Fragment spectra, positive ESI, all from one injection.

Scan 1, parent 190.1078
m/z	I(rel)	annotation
82.0624	77
84.0454	69	C4H6NO+
84.0795	99	C5H10N+
84.9589	174
86.0953	55	C5H12N+
98.0964	1000	C6H12N+ loss of C2H4O4
101.0590	237	C5H9O2+ loss of C3H7NO2
126.0913	558	C7H12NO+ loss of CH2O2 + H2O
128.9852	159
144.1007	68	C7H14NO2+ loss of CH2O2
156.9799	55
Ion formula C8H16NO4+; adduct and structure open. Class: Carboxylic acids and derivatives. tR 0.4 min.

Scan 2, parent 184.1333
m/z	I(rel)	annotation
79.0533	79	C6H7+
81.0709	132	C6H9+
82.0658	49	C5H8N+
84.9585	111
91.0541	58	C7H7+ loss of C3H11NO2
93.0701	110	C7H9+ loss of C3H9NO2
94.0650	59	C6H8N+ loss of C4H10O2
95.0852	184	C7H11+ loss of C3H7NO2
106.0676	48
107.0870	110	C8H11+ loss of C2H7NO2
113.9641	65
122.0972	78	C8H12N+ loss of C2H6O2
131.0850	62	C10H11+ loss of 2 H2O + NH3
138.1279	144	C9H16N+ loss of CH2O2
148.1121	191	C10H14N+ loss of 2 H2O
166.1224	1000	C10H16NO+ loss of H2O
167.1243	92
184.1340	601	precursor
Ion C10H18NO2+, likely [M+H]+ of C10H17NO2; structure open. tR 3.0 min.

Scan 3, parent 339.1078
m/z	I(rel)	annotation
86.0979	30
89.0388	25
117.0330	197	C8H5O+
134.0345	27
145.0287	832	C9H5O2+
146.0319	98
149.0596	170	C9H9O2+
177.0547	1000	C10H9O3+
178.0584	88
195.1484	40
201.1225	26
Ion formula C16H19O8+; adduct and structure open. Class: Cinnamic acids and derivatives. tR 3.5 min.

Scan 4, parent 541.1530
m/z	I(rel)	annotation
70.0651	24
116.0705	18
129.1024	25
143.0811	14
145.0292	39	C9H5O2+
173.0930	41	C10H14NaO+
177.0549	247	C10H9O3+
178.0586	31
179.0606	15
203.0533	52
261.0282	33
279.0375	40	C9H11O10+
361.0916	28	C16H18NaO8+
455.0886	14
481.1310	29	C20H26NaO12+ loss of C2H4O2
523.1450	26	C22H28NaO13+ loss of H2O
538.1422	23
541.1528	1000	precursor
Ion C22H30NaO14+, likely [M+Na]+ of C22H30O14; structure open. tR 3.5 min.

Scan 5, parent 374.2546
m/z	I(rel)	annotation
85.0298	245	C4H5O2+
93.0702	112	C7H9+
107.0849	114	C8H11+
109.1017	111	C8H13+
120.0828	123	C8H10N+
127.1114	133	C8H15O+
133.1015	119	C10H13+
135.1157	430	C10H15+
136.1216	104
144.1015	159	C7H14NO2+
149.1330	111	C11H17+
153.1275	330	C10H17O+
154.1333	107
169.1571	98	C11H21O+
171.1351	167
297.1696	228	C16H25O5+ loss of C3H11NO
372.2220	106
374.2536	1000	precursor
[M+H]+ of CAR 12:1;O2, C19H35NO6 (rule-based lipid annotation). tR 4.2 min.

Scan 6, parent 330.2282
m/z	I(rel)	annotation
67.0543	44	C5H7+
85.0262	67
91.0546	57	C7H7+
109.1006	1000	C8H13+
110.1044	61
127.1125	153	C8H15O+
133.0988	38
144.1027	59	C7H14NO2+
151.0407	35
151.0742	37
159.1155	46	C12H15+
160.1226	35
184.0433	57
227.1160	51
253.1937	57
271.0623	61
271.1540	63	C14H23O5+ loss of C3H9N
330.2281	298	precursor
Ion formula C17H32NO5+; adduct and structure open. tR 4.2 min.

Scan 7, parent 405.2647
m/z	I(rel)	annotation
133.1025	286	C10H13+
145.0999	300	C11H13+
147.1159	276	C11H15+
157.1015	327	C12H13+
171.1179	255	C13H15+
173.1334	258	C13H17+
183.1149	300
197.1341	325	C15H17+
199.1494	266	C15H19+
209.1324	293	C16H17+
211.1479	260	C16H19+
223.1483	396
243.1389	302	C16H19O2+
333.2220	505	C24H29O+ loss of H8O4
351.2337	1000	C24H31O2+ loss of 3 H2O
353.2493	303
369.2446	639	C24H33O3+ loss of 2 H2O
371.2596	347
Ion C24H37O5+, likely [M+H]+ of C24H36O5; structure open. Class: Steroids and steroid derivatives. tR 4.5 min.
Structure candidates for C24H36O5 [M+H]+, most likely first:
12alpha-hydroxy-3,7-diketocholanic acid, CC(CCC(=O)O)C1CCC2C3C(=O)CC4CC(=O)CCC4(C)C3CC(O)C12C, p=0.14
3alpha-Hydroxy-1,7-dioxo-5beta-cholan-24-oic Acid, CC(CCC(=O)O)C1CCC2C3C(=O)CC4CC(O)CC(=O)C4(C)C3CCC12C, p=0.05
3alpha,12alpha-Dihydroxy-6-oxo-5beta-chol-7-en-24-oic Acid, CC(CCC(=O)O)C1CCC2C3=CC(=O)C4CC(O)CCC4(C)C3CC(O)C21C, p=0.04
not listed, p=0.77

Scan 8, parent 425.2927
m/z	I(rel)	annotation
107.0850	146	C8H11+
131.0864	166	C10H11+
145.1021	279	C11H13+
147.1170	172	C11H15+
159.1180	266	C12H15+
161.1340	157	C12H17+
185.1331	239	C14H17+
213.1651	186	C16H21+
225.1655	174	C17H21+
227.1797	424	C17H23+
253.1975	383
255.2124	526
283.2453	160
335.2370	206
353.2501	1000	C24H33O2+ loss of H8O4
354.2532	163
371.2596	971	C24H35O3+ loss of 3 H2O
372.2631	249
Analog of Varanic acid (CC(CCC(O)C(C)C(=O)O)C1CCC2C3C(O)CC4CC(O)CCC4(C)C3CC(O)C12C); mass difference -42.0470, -C3H6. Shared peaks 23, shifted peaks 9. Likely C24H40O6, observed as [M+H]+. Treat the relationship as a lead only. tR 4.9 min.

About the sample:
Source: Acinonyx jubatus
Acquired on: maXis
Method: C18 positive ESI maXis
Treatment: original diet (Special Beef)
Material: feces
Health: healthy
Dataset: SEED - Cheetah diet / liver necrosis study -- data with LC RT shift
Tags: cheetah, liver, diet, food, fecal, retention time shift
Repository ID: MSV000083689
